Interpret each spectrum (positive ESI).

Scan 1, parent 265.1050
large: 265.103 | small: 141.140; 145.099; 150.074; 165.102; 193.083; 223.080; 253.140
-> No annotation. tR 3.4 min.

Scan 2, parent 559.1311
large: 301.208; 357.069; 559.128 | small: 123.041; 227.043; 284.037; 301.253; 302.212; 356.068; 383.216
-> Unknown. tR 6.7 min.

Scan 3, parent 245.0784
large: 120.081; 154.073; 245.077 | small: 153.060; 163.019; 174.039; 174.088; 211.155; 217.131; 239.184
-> No annotation. tR 3.5 min.

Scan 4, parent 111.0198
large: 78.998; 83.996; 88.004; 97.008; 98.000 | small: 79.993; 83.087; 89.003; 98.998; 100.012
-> Unknown. tR 7.9 min.

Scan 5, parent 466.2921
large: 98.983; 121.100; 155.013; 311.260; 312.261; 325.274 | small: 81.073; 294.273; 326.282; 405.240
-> [M+H]+ of LPE 17:1, C22H44NO7P (rule-based lipid annotation). tR 4.6 min.
Peak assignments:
405.240: C20H38O6P+ (C2H7NO lost)
325.274: C20H37O3+ (C2H8NO4P lost)
121.100: C9H13+
98.983: H4O4P+

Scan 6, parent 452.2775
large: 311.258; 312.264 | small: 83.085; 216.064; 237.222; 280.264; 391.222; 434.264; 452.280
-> lysophosphatidylethanolamine; LPE 16:1; C21H42NO7P; [M+H]+. tR 4.3 min.
Peak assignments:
452.280: precursor
434.264: C21H41NO6P+ (H2O lost)
391.222: C19H36O6P+ (C2H7NO lost)
311.258: C19H35O3+ (C2H8NO4P lost)
280.264: C18H34NO+ (C3H9O6P lost)
237.222: C16H29O+
83.085: C6H11+

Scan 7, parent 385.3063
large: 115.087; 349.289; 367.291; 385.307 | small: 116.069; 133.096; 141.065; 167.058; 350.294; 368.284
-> Ion C21H41N2O4+, likely [M+H]+ of C21H40N2O4; structure open. Likely class: Carboxylic acids and derivatives. (p = 0.82). tR 3.5 min.
Chance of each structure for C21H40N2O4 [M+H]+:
0.16 2,5-bis(octanoylamino)pentanoic acid, CCCCCCCC(=O)NCCCC(NC(=O)CCCCCCC)C(=O)O
0.13 CCCCCCCCC(=O)CCCCCCC(=O)NC(CCCN)C(=O)O (in silico)
0.71 none of these
Peak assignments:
385.307: precursor
141.065: C6H9N2O2+
133.096: C5H13N2O2+
116.069: C5H10NO2+
115.087: C5H11N2O+

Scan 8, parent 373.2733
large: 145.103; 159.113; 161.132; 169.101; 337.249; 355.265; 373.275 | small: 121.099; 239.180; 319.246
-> The ion is C24H37O3+. Likely class: Steroids and steroid derivatives. (p = 0.99). tR 3.4 min.
Peak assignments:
373.275: precursor
355.265: C24H35O2+ (H2O lost)
239.180: C18H23+ (C6H14O3 lost)
169.101: C13H13+
161.132: C12H17+

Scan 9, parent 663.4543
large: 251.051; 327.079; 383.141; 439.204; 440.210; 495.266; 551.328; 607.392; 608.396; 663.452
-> Tentative: Tris(2,4-di-tert-butylphenyl)phosphate (C42H63O4P, [M+H]+), CC(C)(C)c1ccc(OP(=O)(Oc2ccc(C(C)(C)C)cc2C(C)(C)C)Oc2ccc(C(C)(C)C)cc2C(C)(C)C)c(C(C)(C)C)c1, or a close isomer. Class: Organic acids and derivatives > Organic phosphoric acids and derivatives. tR 9.6 min.
Peak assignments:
663.452: precursor
607.392: C38H56O4P+ (C4H8 lost)
551.328: C34H48O4P+ (C8H16 lost)
495.266: C30H40O4P+ (C12H24 lost)
439.204: C26H32O4P+
383.141: C22H24O4P+

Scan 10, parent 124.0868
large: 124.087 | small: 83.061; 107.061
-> The ion is C6H10N3+. (p = 1.00). tR 8.1 min.
Peak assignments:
124.087: precursor
107.061: C6H7N2+ (NH3 lost)
83.061: C4H7N2+ (C2H3N lost)

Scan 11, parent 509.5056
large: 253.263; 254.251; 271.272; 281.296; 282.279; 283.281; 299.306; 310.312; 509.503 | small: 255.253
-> Ion C32H65N2O2+, likely [M+H]+ of C32H64N2O2; structure open. Likely class: Fatty Acyls. (p = 0.93). tR 9.3 min.
Chance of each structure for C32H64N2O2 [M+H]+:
0.50 N-[2-(tetradecanoylamino)ethyl]hexadecanamide, CCCCCCCCCCCCCCCC(=O)NCCNC(=O)CCCCCCCCCCCCC
0.50 none of these
Peak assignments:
509.503: precursor
310.312: C20H40NO+ (C12H25NO lost)
299.306: C18H39N2O+
282.279: C18H36NO+
281.296: C18H37N2+
271.272: C16H35N2O+
253.263: C16H33N2+

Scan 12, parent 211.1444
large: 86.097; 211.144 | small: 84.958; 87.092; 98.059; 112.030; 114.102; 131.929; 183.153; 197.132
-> Ion C11H19N2O2+, likely [M+H]+ of C11H18N2O2; structure open. Likely class: Carboxylic acids and derivatives. (p = 0.94). tR 5.4 min.
Chance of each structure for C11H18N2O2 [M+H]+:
0.35 Cyclo(proline-leucine), CC(C)CC1NC(=O)C2CCCN2C1=O
0.65 none of these
Peak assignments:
211.144: precursor
98.059: C5H8NO+ (C6H11NO lost)
87.092: C4H11N2+ (C7H8O2 lost)
86.097: C5H12N+ (C6H7NO2 lost)

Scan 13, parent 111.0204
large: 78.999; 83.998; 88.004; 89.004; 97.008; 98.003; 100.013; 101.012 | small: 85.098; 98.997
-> No annotation. tR 7.6 min.

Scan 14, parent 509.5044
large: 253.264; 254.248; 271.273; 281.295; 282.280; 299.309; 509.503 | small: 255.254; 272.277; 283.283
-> Ion C32H65N2O2+, likely [M+H]+ of C32H64N2O2; structure open. Likely class: Fatty Acyls. (p = 0.91). tR 9.3 min.
Chance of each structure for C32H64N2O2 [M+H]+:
0.50 N-[2-(tetradecanoylamino)ethyl]hexadecanamide, CCCCCCCCCCCCCCCC(=O)NCCNC(=O)CCCCCCCCCCCCC
0.50 none of these
Peak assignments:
509.503: precursor
282.280: C18H36NO+
281.295: C18H37N2+
271.273: C16H35N2O+
254.248: C16H32NO+
253.264: C16H33N2+

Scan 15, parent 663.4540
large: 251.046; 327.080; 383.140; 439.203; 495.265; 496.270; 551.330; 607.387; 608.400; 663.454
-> Putatively Tris(2,4-di-tert-butylphenyl)phosphate (C42H63O4P, [M+H]+): CC(C)(C)c1ccc(OP(=O)(Oc2ccc(C(C)(C)C)cc2C(C)(C)C)Oc2ccc(C(C)(C)C)cc2C(C)(C)C)c(C(C)(C)C)c1. Compound class: Organic acids and derivatives > Organic phosphoric acids and derivatives. tR 9.5 min.
Peak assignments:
663.454: precursor
608.400: C38H57O4P+•
607.387: C38H56O4P+ (C4H8 lost)
551.330: C34H48O4P+ (C8H16 lost)
495.265: C30H40O4P+ (C12H24 lost)
439.203: C26H32O4P+
383.140: C22H24O4P+

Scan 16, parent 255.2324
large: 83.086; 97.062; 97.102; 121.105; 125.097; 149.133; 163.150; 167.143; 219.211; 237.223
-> The ion is C16H31O2+. (p = 1.00). tR 4.7 min.
Peak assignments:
237.223: C16H29O+ (H2O lost)
219.211: C16H27+ (2 H2O lost)
167.143: C11H19O+ (C5H12O lost)
125.097: C8H13O+ (C8H18O lost)
97.102: C7H13+ (C9H18O2 lost)
83.086: C6H11+ (C10H20O2 lost)

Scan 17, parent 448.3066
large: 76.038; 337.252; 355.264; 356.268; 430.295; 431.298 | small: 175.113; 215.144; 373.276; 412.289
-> Ion C26H42NO5+, likely [M+H]+ of C26H41NO5; structure open. Likely class: Steroids and steroid derivatives. (p = 0.95). tR 3.4 min.
Chance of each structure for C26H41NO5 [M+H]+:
0.13 7-oxo-glycolithocholate, CC(CCC(=O)NCC(=O)O)C1CCC2C3C(=O)CC4CC(O)CCC4(C)C3CCC12C
0.04 CC(CCC(=O)NCC(=O)O)C1CCC2C3CC(=O)C4CC(O)CCC4(C)C3CCC12C (in silico)
0.83 none of these
Peak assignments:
430.295: C26H40NO4+ (H2O lost)
373.276: C24H37O3+ (C2H5NO2 lost)
355.264: C24H35O2+ (C2H7NO3 lost)
337.252: C24H33O+ (C2H9NO4 lost)
215.144: C15H19O+
76.038: C2H6NO2+

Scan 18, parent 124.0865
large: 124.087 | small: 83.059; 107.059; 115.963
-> The ion is C6H10N3+. (p = 1.00). tR 8.2 min.
Peak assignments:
124.087: precursor
107.059: C6H7N2+ (NH3 lost)
83.059: C4H7N2+ (C2H3N lost)

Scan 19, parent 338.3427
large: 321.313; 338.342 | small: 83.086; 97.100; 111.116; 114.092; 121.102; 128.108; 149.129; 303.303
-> Ion C22H44NO+, likely [M+H]+ of C22H43NO; structure open. Likely class: Fatty Acyls. (p = 0.95). tR 7.7 min.
Peak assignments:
338.342: precursor
321.313: C22H41O+ (NH3 lost)
303.303: C22H39+ (H2O + NH3 lost)
121.102: C9H13+
114.092: C6H12NO+
111.116: C8H15+
97.100: C7H13+
83.086: C6H11+

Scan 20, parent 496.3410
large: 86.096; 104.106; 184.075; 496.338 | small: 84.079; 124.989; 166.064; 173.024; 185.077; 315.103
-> Lipid: LPC 16:0 (C24H50NO7P, [M+H]+). tR 4.9 min.
Peak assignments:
496.338: precursor
184.075: C12H10NO+
166.064: C12H8N+
104.106: C5H14NO+
86.096: C5H12N+

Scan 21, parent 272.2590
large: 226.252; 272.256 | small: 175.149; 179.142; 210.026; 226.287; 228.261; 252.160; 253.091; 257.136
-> The ion is C16H34NO2+. (p = 0.92). tR 4.0 min.
Peak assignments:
272.256: precursor
226.252: C15H32N+ (CH2O2 lost)

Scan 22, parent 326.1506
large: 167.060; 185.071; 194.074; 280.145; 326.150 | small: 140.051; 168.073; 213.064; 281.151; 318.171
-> Ion C18H20N3O3+, likely [M+H]+ of C18H19N3O3; structure open. (p = 0.96). tR 4.0 min.
Chance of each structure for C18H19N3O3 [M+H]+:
0.12 CCC(C)C(NC(=O)c1cc2c(cn1)[nH]c1ccccc12)C(=O)O
0.09 CCC(C)C(NC(=O)c1nccc2c1[nH]c1ccccc12)C(=O)O (in silico)
0.05 CC(C)CC(NC(=O)c1cc2c(cn1)[nH]c1ccccc12)C(=O)O
0.74 none of these
Peak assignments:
326.150: precursor
280.145: C17H18N3O+ (CH2O2 lost)
194.074: C14H10O+•
185.071: C11H9N2O+ (C7H11NO2 lost)
167.060: C11H7N2+ (C7H13NO3 lost)

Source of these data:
Source given for the study: Homo sapiens
Instrument: maXis
Material: culture supernatant
Extract: SPE, 100% methanol elution
Medium: reinforced clostridial medium
Method: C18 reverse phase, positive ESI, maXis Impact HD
Strain: Achromobacter xylosoxidans C54
Setting: aerobic
Title: HMP cultures full set
